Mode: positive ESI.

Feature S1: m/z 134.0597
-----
42.0350 Th, 4.4 "C2H4N+ loss of C6H4O"
44.0500 Th, 7.2
55.0537 Th, 12.7
55.9344 Th, 8.7
62.9811 Th, 7.4
64.9771 Th, 5.6
65.0388 Th, 100.0 "C5H5+ loss of C3H3NO"
69.9319 Th, 3.4
71.9263 Th, 6.9
72.9386 Th, 12.7
77.0374 Th, 14.6 "C6H5+ loss of C2H3NO"
78.0324 Th, 12.1 "C5H4N+ loss of C3H4O"
79.0530 Th, 15.3 "C6H7+ loss of C2HNO"
82.9609 Th, 14.6
86.0959 Th, 4.8
88.9965 Th, 8.5
91.0387 Th, 4.5
91.0537 Th, 2.5
92.0503 Th, 4.3 "C6H6N+ loss of C2H2O"
92.8993 Th, 29.0
93.0350 Th, 12.0
102.0889 Th, 2.3
105.0722 Th, 11.3
106.0015 Th, 5.9
116.0480 Th, 20.3 "C8H6N+ loss of H2O"
118.0633 Th, 7.6
-----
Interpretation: Ion C8H8NO+, likely [M+H]+ of C8H7NO; structure open. (p = 0.96).
Candidates for C8H7NO [M+H]+, with the chance of each: 2-Methylbenzoxazole, Cc1nc2ccccc2o1 (46%); 4-ethenyl-5-ethynyl-2-methyl-1,3-oxazole, C#Cc1oc(C)nc1C=C (9%); 4-isocyano-2-methylphenol, [C-]#[N+]c1ccc(O)c(C)c1 (6%); not listed (39%)

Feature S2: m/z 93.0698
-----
41.0385 Th, 16.1 "C3H5+ loss of C4H4"
44.9920 Th, 42.6
48.9611 Th, 5.9
51.0226 Th, 31.9 "C4H3+ loss of C3H6"
51.9860 Th, 20.4
60.9880 Th, 9.2
65.0364 Th, 3.9
77.0391 Th, 100.0 "C6H5+ loss of CH4"
77.0882 Th, 2.4
78.0346 Th, 4.5
91.0552 Th, 26.7
93.0705 Th, 8.8 "C7H9+ (precursor)"
-----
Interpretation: Ion formula C7H9+; adduct and structure open. (p = 1.00).

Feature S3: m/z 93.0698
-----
41.0391 Th, 12.0 "C3H5+ loss of C4H4"
46.9878 Th, 8.9
48.9611 Th, 22.9
51.0233 Th, 42.6 "C4H3+ loss of C3H6"
53.0385 Th, 2.1
60.9865 Th, 25.4
62.9887 Th, 21.4
65.0382 Th, 29.8 "C5H5+ loss of C2H4"
66.0449 Th, 6.0
77.0391 Th, 100.0 "C6H5+ loss of CH4"
91.0560 Th, 20.7
-----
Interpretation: Ion formula C7H9+; adduct and structure open. (p = 1.00).

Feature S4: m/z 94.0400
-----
40.0190 Th, 32.2 "C2H2N+ loss of C2H2N2"
51.0231 Th, 20.3
52.0194 Th, 17.2
65.9652 Th, 13.8
67.0295 Th, 100.0 "C3H3N2+ loss of HCN"
77.0126 Th, 3.3
77.0383 Th, 28.7
79.0539 Th, 4.8
92.0580 Th, 9.0
94.0403 Th, 45.9 "C4H4N3+ (precursor)"
-----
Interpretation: Ion C4H4N3+, likely [M+H]+ of C4H3N3; structure open. (p = 0.92).
Candidates for C4H3N3 [M+H]+, with the chance of each: 2-(aminomethylidene)propanedinitrile, N#CC(C#N)=CN (8%); 1H-imidazole-5-carbonitrile, N#Cc1cnc[nH]1 (6%); not listed (86%)

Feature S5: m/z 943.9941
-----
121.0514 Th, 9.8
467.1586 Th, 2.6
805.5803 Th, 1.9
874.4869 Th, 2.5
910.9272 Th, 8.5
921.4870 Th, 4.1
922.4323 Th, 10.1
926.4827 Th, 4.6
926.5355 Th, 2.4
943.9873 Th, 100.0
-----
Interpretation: Not annotated.

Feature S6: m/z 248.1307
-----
43.0546 Th, 18.8 "C3H7+"
57.0334 Th, 29.8 "C3H5O+"
60.9302 Th, 3.6
62.9886 Th, 10.9 "CH3OS+"
67.0541 Th, 33.1 "C5H7+"
71.0484 Th, 19.3 "C4H7O+"
71.0838 Th, 10.9
76.0217 Th, 5.0 "C2H6NS+"
77.0075 Th, 2.4
85.0107 Th, 7.3 "C4H5S+"
89.0061 Th, 26.4 "C3H5OS+"
95.0844 Th, 11.9 "C7H11+"
96.0370 Th, 6.6
109.1003 Th, 23.1 "C8H13+"
115.1521 Th, 2.7
121.9889 Th, 17.4
122.0267 Th, 44.5 "C3H8NO2S+"
127.1107 Th, 36.1 "C8H15O+"
127.8824 Th, 2.4
133.0680 Th, 5.6 "C6H13OS+"
136.0848 Th, 9.1
159.0830 Th, 100.0 "C8H15OS+ loss of C3H7NO2"
160.0832 Th, 4.5
176.0174 Th, 15.9
176.1404 Th, 5.8
178.9780 Th, 2.8
180.0621 Th, 6.8
204.0669 Th, 3.9
206.9685 Th, 5.5
220.0435 Th, 4.1
-----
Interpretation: Ion C11H22NO3S+, likely [M+H]+ of C11H21NO3S; structure open. Class: Carboxylic acids and derivatives. (p = 0.94).
Candidates for C11H21NO3S [M+H]+, with the chance of each: CCCCCC(=O)CCSCC(N)C(=O)O (in silico) (16%); not listed (84%)

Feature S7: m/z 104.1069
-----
43.9848 Th, 35.6
44.0510 Th, 4.4
44.9932 Th, 16.1
45.0343 Th, 79.2 "C2H5O+ loss of C3H9N"
45.0581 Th, 22.6
53.9389 Th, 7.6
55.9346 Th, 27.9
56.0478 Th, 9.9
58.0661 Th, 33.0 "C3H8N+ loss of C2H6O"
59.0721 Th, 26.2
60.0809 Th, 100.0 "C3H10N+ loss of C2H4O"
60.9854 Th, 4.3
62.9817 Th, 62.4
71.9529 Th, 32.1
74.9312 Th, 4.6
75.9490 Th, 4.3
77.0374 Th, 11.7
104.1072 Th, 34.2 "C5H14NO+ (precursor)"
-----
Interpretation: Ion formula C5H14NO+; adduct and structure open. May be an in-source fragment. (p = 1.00).

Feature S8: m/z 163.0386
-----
43.0178 Th, 8.4 "C2H3O+"
55.0183 Th, 10.6 "C3H3O+"
55.0529 Th, 2.5
55.9348 Th, 8.4
61.9258 Th, 2.9
65.0401 Th, 10.0
68.9982 Th, 35.3 "C3HO2+ loss of C6H6O"
75.0239 Th, 2.2
79.0541 Th, 7.6 "C6H7+ loss of C3O3"
89.0366 Th, 3.4
91.0549 Th, 32.6 "C7H7+ loss of C2O3"
93.0334 Th, 19.7 "C6H5O+ loss of C3H2O2"
95.0491 Th, 37.9
101.9566 Th, 8.1
102.9517 Th, 8.1
104.9922 Th, 9.9
105.0331 Th, 2.1
107.0877 Th, 2.1
121.0285 Th, 100.0 "C7H5O2+ loss of C2H2O"
121.0653 Th, 13.4
135.0889 Th, 5.7
145.0251 Th, 2.5
148.0629 Th, 5.5
163.0386 Th, 90.7 "C9H7O3+ (precursor)"
-----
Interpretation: Ion C9H7O3+, likely [M+H]+ of C9H6O3; structure open. Class: Coumarins and derivatives. (p = 0.95).
Candidates for C9H6O3 [M+H]+, with the chance of each: 4-Hydroxycoumarin, O=c1cc(O)oc2ccccc12 (9%); 1,2-benzodioxepin-5-one, O=C1C=COOc2ccccc21 (5%); 2-methylidene-1,3-benzodioxin-4-one, C=C1OC(=O)c2ccccc2O1 (3%); O=C1OC=COc2ccccc21 (in silico) (3%); not listed (80%)

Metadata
Sample origin: Homo sapiens
Mass spectrometer: 6545 Q-TOF LC/MS
Study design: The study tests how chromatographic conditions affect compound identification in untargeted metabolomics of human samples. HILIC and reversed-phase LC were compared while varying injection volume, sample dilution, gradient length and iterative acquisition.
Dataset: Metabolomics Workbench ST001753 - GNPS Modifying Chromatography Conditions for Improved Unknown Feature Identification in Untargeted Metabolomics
Tags: GNPS
